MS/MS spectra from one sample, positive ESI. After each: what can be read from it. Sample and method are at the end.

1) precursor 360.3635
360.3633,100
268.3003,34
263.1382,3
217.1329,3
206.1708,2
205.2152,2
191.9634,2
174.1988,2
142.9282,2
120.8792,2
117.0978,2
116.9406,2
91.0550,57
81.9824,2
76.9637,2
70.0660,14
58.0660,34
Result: [M]+ of C25H46N: Cetalkonium, CCCCCCCCCCCCCCCC[N+](C)(C)Cc1ccccc1, or an isomer much like it. Likely class: Benzene and substituted derivatives. Estimated probability 0.94. It comes off at 20.2 min.
Candidates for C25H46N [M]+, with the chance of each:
  Cetalkonium, CCCCCCCCCCCCCCCC[N+](C)(C)Cc1ccccc1, p=94%
  not listed, p=6%

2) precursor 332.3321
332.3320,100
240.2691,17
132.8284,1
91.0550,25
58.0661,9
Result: [M]+ of C23H42N: Benzyl-dimethyl-tetradecylammonium, CCCCCCCCCCCCCC[N+](C)(C)Cc1ccccc1, or an isomer much like it. Likely class: Benzene and substituted derivatives. Estimated probability 0.97. It comes off at 20.4 min.
Candidates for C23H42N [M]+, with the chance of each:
  Benzyl-dimethyl-tetradecylammonium, CCCCCCCCCCCCCC[N+](C)(C)Cc1ccccc1, p=97%
  not listed, p=3%

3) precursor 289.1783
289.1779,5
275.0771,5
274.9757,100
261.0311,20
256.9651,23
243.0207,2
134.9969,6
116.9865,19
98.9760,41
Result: No annotation. It comes off at 20.6 min.

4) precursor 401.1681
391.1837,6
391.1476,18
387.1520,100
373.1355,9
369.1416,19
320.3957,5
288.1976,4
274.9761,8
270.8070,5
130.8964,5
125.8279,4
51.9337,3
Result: Unassigned. It comes off at 20.6 min.

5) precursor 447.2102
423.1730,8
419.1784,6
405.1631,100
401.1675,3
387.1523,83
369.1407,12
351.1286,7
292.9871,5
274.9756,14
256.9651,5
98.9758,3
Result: Not annotated. It comes off at 20.6 min.

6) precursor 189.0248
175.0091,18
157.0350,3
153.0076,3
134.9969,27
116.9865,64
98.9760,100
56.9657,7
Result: Not annotated. It comes off at 20.6 min.

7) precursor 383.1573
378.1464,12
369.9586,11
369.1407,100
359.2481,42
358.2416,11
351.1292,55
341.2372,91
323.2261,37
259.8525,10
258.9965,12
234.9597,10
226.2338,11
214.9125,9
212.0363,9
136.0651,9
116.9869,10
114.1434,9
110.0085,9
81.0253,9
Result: No annotation. It comes off at 20.7 min.

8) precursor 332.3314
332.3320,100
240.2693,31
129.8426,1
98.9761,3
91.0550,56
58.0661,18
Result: Main product ions: 240.2693 C16H34N+, 91.0550 C7H7+, 58.0661 C3H8N+. [M]+ of C23H42N: Benzyl-dimethyl-tetradecylammonium, CCCCCCCCCCCCCC[N+](C)(C)Cc1ccccc1, or an isomer much like it. Likely class: Benzene and substituted derivatives. Estimated probability 0.96. It comes off at 20.7 min.
Candidates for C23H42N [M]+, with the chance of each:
  Benzyl-dimethyl-tetradecylammonium, CCCCCCCCCCCCCC[N+](C)(C)Cc1ccccc1, p=96%
  not listed, p=4%

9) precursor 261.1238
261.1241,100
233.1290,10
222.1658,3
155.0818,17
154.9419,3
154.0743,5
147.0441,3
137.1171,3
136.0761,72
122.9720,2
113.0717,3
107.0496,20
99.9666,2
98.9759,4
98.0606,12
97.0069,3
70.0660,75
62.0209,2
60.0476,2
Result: C14H16N2O3, seen as [M+H]+. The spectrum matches cyclo(tyrosyl-prolyl), O=C1C(Cc2ccc(O)cc2)N=C(O)C2CCCN12 (MSI level 2). (Organic acids and derivatives / Carboxylic acids and derivatives). It comes off at 21.1 min.

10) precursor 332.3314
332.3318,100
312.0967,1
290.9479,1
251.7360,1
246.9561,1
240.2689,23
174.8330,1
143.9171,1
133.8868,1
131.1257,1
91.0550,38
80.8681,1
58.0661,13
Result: Fragments: 240.2689 C16H34N+, 91.0550 C7H7+, 58.0661 C3H8N+. [M]+ of C23H42N: Benzyl-dimethyl-tetradecylammonium, CCCCCCCCCCCCCC[N+](C)(C)Cc1ccccc1, or an isomer much like it. Likely class: Benzene and substituted derivatives. Estimated probability 0.95. It comes off at 21.1 min.
Candidates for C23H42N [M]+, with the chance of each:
  Benzyl-dimethyl-tetradecylammonium, CCCCCCCCCCCCCC[N+](C)(C)Cc1ccccc1, p=95%
  not listed, p=5%

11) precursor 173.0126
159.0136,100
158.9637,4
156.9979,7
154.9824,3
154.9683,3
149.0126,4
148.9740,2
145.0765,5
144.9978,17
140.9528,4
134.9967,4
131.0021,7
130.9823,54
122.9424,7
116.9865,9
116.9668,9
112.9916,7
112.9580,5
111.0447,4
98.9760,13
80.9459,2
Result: No annotation. It comes off at 21.4 min.

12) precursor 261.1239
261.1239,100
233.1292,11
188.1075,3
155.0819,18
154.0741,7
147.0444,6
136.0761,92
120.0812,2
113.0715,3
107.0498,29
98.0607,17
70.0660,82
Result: Putatively cyclo(tyrosyl-prolyl) (C14H16N2O3, [M+H]+): O=C1C(Cc2ccc(O)cc2)N=C(O)C2CCCN12. Class: Organic acids and derivatives > Carboxylic acids and derivatives. It comes off at 21.4 min.

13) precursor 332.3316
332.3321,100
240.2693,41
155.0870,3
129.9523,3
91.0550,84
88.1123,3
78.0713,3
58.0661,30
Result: Fragments: 240.2693 C16H34N+, 91.0550 C7H7+, 58.0661 C3H8N+. [M]+ of C23H42N: Benzyl-dimethyl-tetradecylammonium, CCCCCCCCCCCCCC[N+](C)(C)Cc1ccccc1, or an isomer much like it. Likely class: Benzene and substituted derivatives. Estimated probability 0.96. It comes off at 21.4 min.
Candidates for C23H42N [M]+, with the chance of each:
  Benzyl-dimethyl-tetradecylammonium, CCCCCCCCCCCCCC[N+](C)(C)Cc1ccccc1, p=96%
  not listed, p=4%

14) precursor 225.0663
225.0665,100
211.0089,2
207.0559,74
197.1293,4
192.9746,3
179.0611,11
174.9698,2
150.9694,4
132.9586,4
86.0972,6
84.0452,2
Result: [M+H]+ of C13H8N2O2: phenazine-1-carboxylic acid, O=C(O)c1cccc2nc3ccccc3nc12, or an isomer much like it. Likely class: Diazanaphthalenes. Estimated probability 0.92. It comes off at 21.6 min.
Candidates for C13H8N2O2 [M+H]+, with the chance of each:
  phenazine-1-carboxylic acid, O=C(O)c1cccc2nc3ccccc3nc12, p=49%
  not listed, p=51%

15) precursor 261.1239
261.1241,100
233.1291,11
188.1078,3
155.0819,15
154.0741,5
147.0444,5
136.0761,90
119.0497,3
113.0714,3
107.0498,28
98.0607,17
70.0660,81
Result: Diagnostic: 136.0761 tyrosine immonium, 107.0498 hydroxybenzyl, 70.0660 pyrrolinium (proline/pyrrolidine immonium). Putatively cyclo(tyrosyl-prolyl) (C14H16N2O3, [M+H]+): O=C1C(Cc2ccc(O)cc2)N=C(O)C2CCCN12. Class: Carboxylic acids and derivatives. It comes off at 21.8 min.

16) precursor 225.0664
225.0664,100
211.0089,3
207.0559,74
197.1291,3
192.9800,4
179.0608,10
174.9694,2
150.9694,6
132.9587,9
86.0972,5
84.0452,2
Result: [M+H]+ of C13H8N2O2: phenazine-1-carboxylic acid, O=C(O)c1cccc2nc3ccccc3nc12, or an isomer much like it. Likely class: Diazanaphthalenes. Estimated probability 0.92. It comes off at 22.0 min.
Candidates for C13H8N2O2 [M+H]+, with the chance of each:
  phenazine-1-carboxylic acid, O=C(O)c1cccc2nc3ccccc3nc12, p=49%
  not listed, p=51%

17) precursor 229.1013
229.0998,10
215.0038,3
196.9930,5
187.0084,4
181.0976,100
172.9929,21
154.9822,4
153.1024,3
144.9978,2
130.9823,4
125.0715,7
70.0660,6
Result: C10H17N2O2S+; most likely C10H16N2O2S as [M+H]+. No structure assigned. Likely class: Carboxylic acids and derivatives. Estimated probability 0.96. It comes off at 22.0 min.
Candidates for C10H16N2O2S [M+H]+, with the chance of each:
  cyclo(methionylpropyl), CSCCC1NC(=O)C2CCCN2C1=O, p=17%
  not listed, p=83%

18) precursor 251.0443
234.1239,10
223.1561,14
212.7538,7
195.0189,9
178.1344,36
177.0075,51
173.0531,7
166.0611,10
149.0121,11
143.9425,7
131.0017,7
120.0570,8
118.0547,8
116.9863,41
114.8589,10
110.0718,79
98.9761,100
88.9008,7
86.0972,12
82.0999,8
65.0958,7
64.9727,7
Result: Not annotated. It comes off at 22.1 min.

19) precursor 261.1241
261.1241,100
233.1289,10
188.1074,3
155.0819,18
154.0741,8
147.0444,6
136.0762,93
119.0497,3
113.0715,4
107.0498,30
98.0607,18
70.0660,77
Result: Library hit: cyclo(tyrosyl-prolyl); C14H16N2O3; [M+H]+; O=C1C(Cc2ccc(O)cc2)N=C(O)C2CCCN12. Compound class: Carboxylic acids and derivatives. It comes off at 22.1 min.

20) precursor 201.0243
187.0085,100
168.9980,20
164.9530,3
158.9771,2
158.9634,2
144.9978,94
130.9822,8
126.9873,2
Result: Unknown. It comes off at 22.2 min.

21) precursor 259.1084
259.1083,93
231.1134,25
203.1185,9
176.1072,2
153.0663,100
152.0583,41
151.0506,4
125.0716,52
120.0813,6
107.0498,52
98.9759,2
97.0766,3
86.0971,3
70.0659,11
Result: Fragments: 153.0663 C7H9N2O2+, 125.0716 C6H9N2O+, 107.0498 C7H7O+. The ion is C14H15N2O3+. Likely class: Carboxylic acids and derivatives. Estimated probability 1.00. It comes off at 22.2 min.

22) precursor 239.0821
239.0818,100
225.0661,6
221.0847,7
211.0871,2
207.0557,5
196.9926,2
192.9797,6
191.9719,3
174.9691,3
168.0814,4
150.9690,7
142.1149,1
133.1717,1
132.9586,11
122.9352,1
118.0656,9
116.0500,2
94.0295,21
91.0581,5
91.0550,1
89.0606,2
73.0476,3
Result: Fragments: 118.0656 C8H8N+, 94.0295 C5H4NO+. C14H11N2O2+; most likely C14H10N2O2 as [M+H]+. No structure assigned. Estimated probability 0.91. It comes off at 22.2 min.
Candidates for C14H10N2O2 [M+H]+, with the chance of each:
  3-benzylpyrrolo[1,2-a]pyrazine-1,4-dione, O=C1N=C(Cc2ccccc2)C(=O)n2cccc21, p=16%
  not listed, p=84%

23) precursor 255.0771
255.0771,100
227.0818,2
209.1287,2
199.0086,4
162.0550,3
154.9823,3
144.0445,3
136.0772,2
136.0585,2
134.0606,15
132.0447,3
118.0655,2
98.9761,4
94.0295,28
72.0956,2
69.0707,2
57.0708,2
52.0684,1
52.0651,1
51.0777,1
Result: C14H11N2O3+; most likely C14H10N2O3 as [M+H]+. No structure assigned. Estimated probability 0.93. It comes off at 22.3 min.
Candidates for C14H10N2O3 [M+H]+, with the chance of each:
  O=C1NC(c2ccco2)=NC1=Cc1ccc(O)cc1 (in silico), p=10%
  not listed, p=90%

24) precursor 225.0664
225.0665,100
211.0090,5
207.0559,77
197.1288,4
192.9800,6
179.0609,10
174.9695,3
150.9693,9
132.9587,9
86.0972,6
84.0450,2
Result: [M+H]+ of C13H8N2O2: phenazine-1-carboxylic acid, O=C(O)c1cccc2nc3ccccc3nc12, or an isomer much like it. Likely class: Diazanaphthalenes. Estimated probability 0.92. It comes off at 22.3 min.
Candidates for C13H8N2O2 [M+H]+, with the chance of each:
  phenazine-1-carboxylic acid, O=C(O)c1cccc2nc3ccccc3nc12, p=49%
  not listed, p=51%

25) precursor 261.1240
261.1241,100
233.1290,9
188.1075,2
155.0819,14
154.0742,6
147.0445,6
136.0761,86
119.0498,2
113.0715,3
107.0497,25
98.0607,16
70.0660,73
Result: [M+H]+, C14H16N2O3, O=C1C(Cc2ccc(O)cc2)N=C(O)C2CCCN12, cyclo(tyrosyl-prolyl) [level 2]. Compound class: Organic acids and derivatives > Carboxylic acids and derivatives. It comes off at 22.4 min.

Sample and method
Source: Pseudomonas plecoglossicida
Mass spectrometer: Q Exactive
Preparation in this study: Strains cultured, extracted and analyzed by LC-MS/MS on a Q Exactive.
Sample metadata: strain: YNA158
Title: Tiny Earth JGI strains Batch 1
Repository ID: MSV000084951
